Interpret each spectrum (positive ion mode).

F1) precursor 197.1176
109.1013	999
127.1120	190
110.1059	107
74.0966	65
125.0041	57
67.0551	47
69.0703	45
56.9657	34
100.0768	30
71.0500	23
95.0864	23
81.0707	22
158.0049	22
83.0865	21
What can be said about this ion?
Composition C11H17O3+; not identified further. (p = 0.94). It comes off at 3.5 min.
Fragment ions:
  127.1120 C8H15O+ loss of C3H2O2
  109.1013 C8H13+ loss of C3H4O3
  69.0703 C5H9+ loss of C6H8O3
  67.0551 C5H7+ loss of C6H10O3

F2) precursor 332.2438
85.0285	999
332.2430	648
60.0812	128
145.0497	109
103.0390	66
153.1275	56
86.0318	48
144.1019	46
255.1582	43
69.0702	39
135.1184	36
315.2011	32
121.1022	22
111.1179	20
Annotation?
acylcarnitine; CAR 10:0;O; C17H33NO5; [M+H]+. Only the carbons, unsaturation and extra oxygens of the chain are known. It comes off at 3.5 min.
Fragment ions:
  332.2430 C17H34NO5+ (precursor)
  255.1582 C14H23O4+ loss of C3H11NO
  153.1275 C10H17O+ loss of C7H17NO4
  145.0497 C6H9O4+ loss of C11H25NO
  144.1019 C7H14NO2+ loss of C10H20O3
  103.0390 C4H7O3+
  85.0285 C4H5O2+
  60.0812 C3H10N+

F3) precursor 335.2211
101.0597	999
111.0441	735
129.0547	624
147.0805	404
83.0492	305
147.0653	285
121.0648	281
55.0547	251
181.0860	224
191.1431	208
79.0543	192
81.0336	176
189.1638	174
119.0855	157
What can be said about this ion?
Composition C20H31O4+; not identified further. (p = 1.00). It comes off at 3.5 min.
Fragment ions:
  191.1431 C13H19O+ loss of C7H12O3
  189.1638 C14H21+ loss of C6H10O4
  181.0860 C10H13O3+ loss of C10H18O
  147.0805 C10H11O+ loss of C10H20O3
  147.0653 C6H11O4+ loss of C14H20
  129.0547 C6H9O3+
  121.0648 C8H9O+
  119.0855 C9H11+
  111.0441 C6H7O2+
  101.0597 C5H9O2+
  83.0492 C5H7O+
  81.0336 C5H5O+
  79.0543 C6H7+
  55.0547 C4H7+

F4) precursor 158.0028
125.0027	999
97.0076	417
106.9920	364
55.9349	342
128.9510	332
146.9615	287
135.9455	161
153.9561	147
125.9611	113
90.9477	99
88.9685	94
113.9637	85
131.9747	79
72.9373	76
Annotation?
Not annotated. It comes off at 3.5 min.

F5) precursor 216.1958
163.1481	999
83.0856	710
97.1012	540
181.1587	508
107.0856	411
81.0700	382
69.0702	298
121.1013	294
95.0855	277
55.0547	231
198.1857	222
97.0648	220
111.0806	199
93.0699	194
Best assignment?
Composition C12H26NO2+; not identified further. Likely class: Fatty Acyls. (p = 1.00). It comes off at 3.6 min.
Fragment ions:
  198.1857 C12H24NO+ loss of H2O
  181.1587 C12H21O+ loss of H2O + NH3
  163.1481 C12H19+ loss of 2 H2O + NH3
  121.1013 C9H13+ loss of C3H13NO2
  111.0806 C7H11O+ loss of C5H15NO
  107.0856 C8H11+ loss of C4H15NO2
  97.1012 C7H13+ loss of C5H13NO2
  97.0648 C6H9O+ loss of C6H17NO
  95.0855 C7H11+ loss of C5H15NO2
  93.0699 C7H9+ loss of C5H17NO2
  83.0856 C6H11+ loss of C6H15NO2
  81.0700 C6H9+ loss of C6H17NO2
  69.0702 C5H9+ loss of C7H17NO2
  55.0547 C4H7+ loss of C8H19NO2

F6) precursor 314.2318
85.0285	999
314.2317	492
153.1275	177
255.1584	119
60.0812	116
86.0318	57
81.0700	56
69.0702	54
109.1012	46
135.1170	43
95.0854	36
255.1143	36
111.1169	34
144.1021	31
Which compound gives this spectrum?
acylcarnitine; CAR 10:1; C17H31NO4; [M+H]+. It comes off at 3.6 min.
Fragment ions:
  314.2317 C17H32NO4+ (precursor)
  255.1584 C14H23O4+ loss of C3H9N
  153.1275 C10H17O+ loss of C7H15NO3
  135.1170 C10H15+ loss of C7H17NO4
  109.1012 C8H13+
  85.0285 C4H5O2+
  81.0700 C6H9+
  69.0702 C5H9+
  60.0812 C3H10N+

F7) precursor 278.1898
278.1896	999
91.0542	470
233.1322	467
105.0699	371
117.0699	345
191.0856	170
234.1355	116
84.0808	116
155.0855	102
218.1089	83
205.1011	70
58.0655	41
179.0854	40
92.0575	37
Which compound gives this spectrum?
Neutral formula C20H23N ([M+H]+); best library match Amitriptyline, SMILES CN(C)CCC=C1c2ccccc2CCc2ccccc21. No standard was run, so an isomer is possible. Belongs to Dibenzocycloheptenes. It comes off at 3.8 min.
Fragment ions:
  278.1896 C20H24N+ (precursor)
  233.1322 C18H17+ loss of C2H7N
  218.1089 C17H14+•
  205.1011 C16H13+ loss of C4H11N
  191.0856 C15H11+ loss of C5H13N
  179.0854 C14H11+ loss of C6H13N
  155.0855 C12H11+ loss of C8H13N
  117.0699 C9H9+ loss of C11H15N
  105.0699 C8H9+ loss of C12H15N
  91.0542 C7H7+ benzyl/tropylium
  84.0808 C5H10N+ loss of C15H14
  58.0655 C3H8N+ dimethyliminium

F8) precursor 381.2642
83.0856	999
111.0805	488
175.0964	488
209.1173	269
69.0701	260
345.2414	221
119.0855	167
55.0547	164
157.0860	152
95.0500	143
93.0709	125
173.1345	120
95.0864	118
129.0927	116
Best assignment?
Composition C22H37O5+; not identified further. Likely class: Fatty Acyls. (p = 0.99). It comes off at 3.8 min.
Fragment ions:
  345.2414 C22H33O3+ loss of 2 H2O
  209.1173 C12H17O3+ loss of C10H20O2
  175.0964 C8H15O4+
  157.0860 C8H13O3+
  119.0855 C9H11+
  111.0805 C7H11O+
  95.0864 C7H11+
  95.0500 C6H7O+
  93.0709 C7H9+
  83.0856 C6H11+
  69.0701 C5H9+
  55.0547 C4H7+

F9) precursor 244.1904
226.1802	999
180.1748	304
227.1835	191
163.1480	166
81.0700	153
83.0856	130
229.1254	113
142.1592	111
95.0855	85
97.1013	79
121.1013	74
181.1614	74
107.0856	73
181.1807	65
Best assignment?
Ion C13H26NO3+, likely [M+H]+ of C13H25NO3; structure open. Likely class: Fatty Acyls. (p = 0.96). It comes off at 3.8 min.
Possible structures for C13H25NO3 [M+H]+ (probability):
  13-amino-13-oxotridecanoic acid, NC(=O)CCCCCCCCCCCC(=O)O (in silico) (21%)
  none of these (79%)
Fragment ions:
  226.1802 C13H24NO2+ loss of H2O
  180.1748 C12H22N+ loss of CH2O2 + H2O
  163.1480 C12H19+ loss of CH7NO3
  142.1592 C9H20N+ loss of C4H6O3
  121.1013 C9H13+ loss of C4H13NO3
  107.0856 C8H11+ loss of C5H15NO3
  97.1013 C7H13+ loss of C6H13NO3
  95.0855 C7H11+ loss of C6H15NO3
  83.0856 C6H11+ loss of C7H15NO3
  81.0700 C6H9+ loss of C7H17NO3

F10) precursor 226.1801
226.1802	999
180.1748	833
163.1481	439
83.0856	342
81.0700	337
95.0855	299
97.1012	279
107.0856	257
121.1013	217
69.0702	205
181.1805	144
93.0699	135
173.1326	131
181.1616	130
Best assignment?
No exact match. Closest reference: FA 13:1;O2 ([M+H-H2O]+ 227.1642), shifted by -0.9840 (+HN -O). Ion formula C13H24NO2+. Probably O replaced by NH (such as acid to amide); the site is not known. The link is tentative. Co-elutes with F9, which gives this ion as a fragment: possibly formed in the source. It comes off at 3.8 min.
Fragment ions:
  226.1802 C13H24NO2+ (precursor)
  180.1748 C12H22N+ loss of CH2O2
  163.1481 C12H19+ loss of CH5NO2
  121.1013 C9H13+ loss of C4H11NO2
  107.0856 C8H11+ loss of C5H13NO2
  97.1012 C7H13+ loss of C6H11NO2
  95.0855 C7H11+ loss of C6H13NO2
  93.0699 C7H9+ loss of C6H15NO2
  83.0856 C6H11+ loss of C7H13NO2
  81.0700 C6H9+ loss of C7H15NO2
  69.0702 C5H9+ loss of C8H15NO2

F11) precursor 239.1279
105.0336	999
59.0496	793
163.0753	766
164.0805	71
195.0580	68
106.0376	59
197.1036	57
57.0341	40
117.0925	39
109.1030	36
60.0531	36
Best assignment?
Ion C13H19O4+, likely [M+H]+ of C13H18O4; structure open. Likely class: Benzene and substituted derivatives. (p = 0.98). It comes off at 3.9 min.
Possible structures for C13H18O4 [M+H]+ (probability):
  1-(1-hydroxypropan-2-yloxy)propan-2-yl benzoate, CC(CO)OCC(C)OC(=O)c1ccccc1 (5%)
  3-(3-hydroxypropoxy)propyl benzoate, O=C(OCCCOCCCO)c1ccccc1 (4%)
  1-(2-hydroxypropoxy)propan-2-yl benzoate, CC(O)COCC(C)OC(=O)c1ccccc1 (3%)
  none of these (88%)
Fragment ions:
  163.0753 C10H11O2+ loss of C3H8O2
  105.0336 C7H5O+ loss of C6H14O3
  59.0496 C3H7O+ loss of C10H12O3

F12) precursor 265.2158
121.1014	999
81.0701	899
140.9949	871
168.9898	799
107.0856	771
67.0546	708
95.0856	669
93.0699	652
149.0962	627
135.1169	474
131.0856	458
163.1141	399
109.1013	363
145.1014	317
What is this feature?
Composition C17H29O2+; not identified further. (p = 0.99). It comes off at 3.9 min.
Fragment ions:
  149.0962 C10H13O+ loss of C7H16O
  145.1014 C11H13+ loss of C6H16O2
  135.1169 C10H15+ loss of C7H14O2
  131.0856 C10H11+ loss of C7H18O2
  121.1014 C9H13+ loss of C8H16O2
  109.1013 C8H13+ loss of C9H16O2
  107.0856 C8H11+ loss of C9H18O2
  95.0856 C7H11+ loss of C10H18O2
  93.0699 C7H9+ loss of C10H20O2
  81.0701 C6H9+ loss of C11H20O2
  67.0546 C5H7+ loss of C12H22O2

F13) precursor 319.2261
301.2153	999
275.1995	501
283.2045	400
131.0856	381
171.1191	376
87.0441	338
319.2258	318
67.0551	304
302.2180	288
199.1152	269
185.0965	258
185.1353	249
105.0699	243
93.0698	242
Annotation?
Composition C20H31O3+; not identified further. (p = 1.00). It comes off at 3.9 min.
Fragment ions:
  319.2258 C20H31O3+ (precursor)
  301.2153 C20H29O2+ loss of H2O
  283.2045 C20H27O+ loss of 2 H2O
  275.1995 C18H27O2+ loss of C2H4O
  131.0856 C10H11+ loss of C10H20O3
  105.0699 C8H9+
  93.0698 C7H9+
  87.0441 C4H7O2+
  67.0551 C5H7+

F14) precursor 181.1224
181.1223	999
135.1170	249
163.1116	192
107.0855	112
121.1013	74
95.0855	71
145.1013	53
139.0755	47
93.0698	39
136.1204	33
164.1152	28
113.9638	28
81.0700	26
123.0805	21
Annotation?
Dihydroactinidiolide, C11H16O2, [M+H]+, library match (level 2). SMILES O1C(=O)C=C2C(C)(C)CCCC12C. Compound class: Organoheterocyclic compounds > Benzofurans. It comes off at 3.9 min.
Fragment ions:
  181.1223 C11H17O2+ (precursor)
  163.1116 C11H15O+ loss of H2O
  145.1013 C11H13+ loss of 2 H2O
  139.0755 C8H11O2+ loss of C3H6
  135.1170 C10H15+ loss of CH2O2
  123.0805 C8H11O+ loss of C3H6O
  121.1013 C9H13+ loss of C2H4O2
  107.0855 C8H11+ loss of C3H6O2
  95.0855 C7H11+ loss of C4H6O2
  93.0698 C7H9+ loss of C4H8O2
  81.0700 C6H9+ loss of C5H8O2

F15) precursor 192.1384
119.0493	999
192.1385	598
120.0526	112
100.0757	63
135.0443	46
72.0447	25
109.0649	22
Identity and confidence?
Composition C12H18NO+; not identified further. Likely class: Benzene and substituted derivatives. (p = 1.00). It comes off at 4.0 min.
Fragment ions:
  192.1385 C12H18NO+ (precursor)
  119.0493 C8H7O+ loss of C4H11N
  100.0757 C5H10NO+ loss of C7H8

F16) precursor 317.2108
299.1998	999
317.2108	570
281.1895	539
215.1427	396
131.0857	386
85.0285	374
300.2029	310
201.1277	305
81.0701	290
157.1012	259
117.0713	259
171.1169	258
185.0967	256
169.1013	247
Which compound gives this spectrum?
Composition C20H29O3+; not identified further. (p = 1.00). It comes off at 4.0 min.
Fragment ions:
  317.2108 C20H29O3+ (precursor)
  299.1998 C20H27O2+ loss of H2O
  281.1895 C20H25O+ loss of 2 H2O
  215.1427 C15H19O+ loss of C5H10O2
  201.1277 C14H17O+ loss of C6H12O2
  185.0967 C13H13O+ loss of C7H16O2
  171.1169 C13H15+ loss of C7H14O3
  169.1013 C13H13+ loss of C7H16O3
  157.1012 C12H13+ loss of C8H16O3
  131.0857 C10H11+ loss of C10H18O3
  85.0285 C4H5O2+
  81.0701 C6H9+

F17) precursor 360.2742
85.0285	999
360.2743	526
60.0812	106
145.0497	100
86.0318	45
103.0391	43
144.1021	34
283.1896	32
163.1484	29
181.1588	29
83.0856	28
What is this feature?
acylcarnitine; CAR 12:0;O; C19H37NO5; [M+H]+. The places of the oxygens and of any double bond are not determined. It comes off at 4.1 min.
Fragment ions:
  360.2743 C19H38NO5+ (precursor)
  145.0497 C6H9O4+
  103.0391 C4H7O3+
  85.0285 C4H5O2+
  60.0812 C3H10N+

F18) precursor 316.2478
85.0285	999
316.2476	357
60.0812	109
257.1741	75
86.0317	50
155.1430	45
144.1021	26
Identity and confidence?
Lipid CAR 10:0 (C17H33NO4, [M+H]+), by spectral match. Branching and the place of the chain on the backbone are not determined. Compound class: acylcarnitine. It comes off at 4.1 min.
Fragment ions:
  316.2476 C17H34NO4+ (precursor)
  257.1741 C14H25O4+ loss of C3H9N
  155.1430 C10H19O+ loss of C7H15NO3
  144.1021 C7H14NO2+ loss of C10H20O2
  85.0285 C4H5O2+
  60.0812 C3H10N+

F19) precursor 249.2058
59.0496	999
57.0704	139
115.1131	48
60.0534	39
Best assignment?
Ion C13H29O4+, likely [M+H]+ of C13H28O4; structure open. Likely class: Organooxygen compounds. (p = 0.99). It comes off at 4.1 min.
Possible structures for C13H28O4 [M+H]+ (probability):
  Tri(propylene glycol) butyl ether, CCCCOCC(C)OCC(C)OCC(C)O (11%)
  2-[2-(2-butoxypropoxy)propoxy]propan-1-ol, CCCCOC(C)COC(C)COC(C)CO (4%)
  3-[3-(3-butoxypropoxy)propoxy]propan-1-ol, CCCCOCCCOCCCOCCCO (3%)
  none of these (82%)
Fragment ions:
  59.0496 C3H7O+ loss of C10H22O3
  57.0704 C4H9+ loss of C9H20O4

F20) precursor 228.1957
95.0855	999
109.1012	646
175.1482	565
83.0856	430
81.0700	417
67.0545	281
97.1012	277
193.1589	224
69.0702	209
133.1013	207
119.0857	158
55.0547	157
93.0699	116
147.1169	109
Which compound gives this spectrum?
Composition C13H26NO2+; not identified further. Likely class: Fatty Acyls. (p = 1.00). It comes off at 4.2 min.
Fragment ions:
  193.1589 C13H21O+ loss of H2O + NH3
  175.1482 C13H19+ loss of 2 H2O + NH3
  147.1169 C11H15+ loss of C2H11NO2
  133.1013 C10H13+ loss of C3H13NO2
  119.0857 C9H11+ loss of C4H15NO2
  109.1012 C8H13+ loss of C5H13NO2
  97.1012 C7H13+ loss of C6H13NO2
  95.0855 C7H11+ loss of C6H15NO2
  93.0699 C7H9+ loss of C6H17NO2
  83.0856 C6H11+ loss of C7H15NO2
  81.0700 C6H9+ loss of C7H17NO2
  69.0702 C5H9+ loss of C8H17NO2
  67.0545 C5H7+ loss of C8H19NO2
  55.0547 C4H7+ loss of C9H19NO2

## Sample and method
Organism or sample type: Mus musculus
Acquired on: Q-Exactive
Preparation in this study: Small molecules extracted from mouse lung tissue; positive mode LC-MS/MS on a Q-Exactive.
Setting: In chamber
Method: positive mode LC-MS/MS, Q-Exactive
Latitude and longitude as deposited: 32.84 N, 117.26 W
Time: 6 weeks
Material: lung tissue
Medium: high-fat diet
Genotype: LDLR knockout
Treatment: intermittent hypoxia/hypercapnia (IHH)
Data set: Mouse Lung Tissue Extract
Repository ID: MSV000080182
